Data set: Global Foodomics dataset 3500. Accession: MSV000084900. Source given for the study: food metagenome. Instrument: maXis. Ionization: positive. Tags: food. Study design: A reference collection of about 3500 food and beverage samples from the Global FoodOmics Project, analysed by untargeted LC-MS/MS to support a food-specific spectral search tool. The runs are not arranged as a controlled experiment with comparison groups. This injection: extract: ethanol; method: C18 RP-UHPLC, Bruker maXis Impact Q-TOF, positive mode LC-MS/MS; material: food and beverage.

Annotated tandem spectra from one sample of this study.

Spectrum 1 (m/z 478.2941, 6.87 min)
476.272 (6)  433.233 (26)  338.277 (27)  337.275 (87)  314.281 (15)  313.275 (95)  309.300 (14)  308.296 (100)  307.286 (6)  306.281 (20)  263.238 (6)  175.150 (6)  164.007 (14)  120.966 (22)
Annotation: Level 3: LPE 18:2 | C23H44NO7P | [M+H]+.
Peak assignments: 308.296: C20H38NO+; 313.275: C19H37O3+; 337.275: C21H37O3+

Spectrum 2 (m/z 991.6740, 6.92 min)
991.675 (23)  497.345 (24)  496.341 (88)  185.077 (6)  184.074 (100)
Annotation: Composition C48H101N2O14P2+; not identified further. Class: Glycerophospholipids. Estimated probability 0.98.
Peak assignments: 184.074: C5H15NO4P+; 991.675: precursor

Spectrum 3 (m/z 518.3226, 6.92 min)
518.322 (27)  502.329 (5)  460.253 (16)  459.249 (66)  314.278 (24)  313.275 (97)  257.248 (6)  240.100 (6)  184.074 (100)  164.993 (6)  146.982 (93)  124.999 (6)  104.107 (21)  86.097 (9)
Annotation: Composition C24H50NNaO7P+; not identified further. Estimated probability 1.00.
Peak assignments: 86.097: C5H12N+; 104.107: C5H14NO+; 146.982: C2H5NaO4P+; 164.993: C2H7NaO5P+; 257.248: C16H33O2+; 313.275: C19H37O3+; 459.249: C21H41NaO7P+
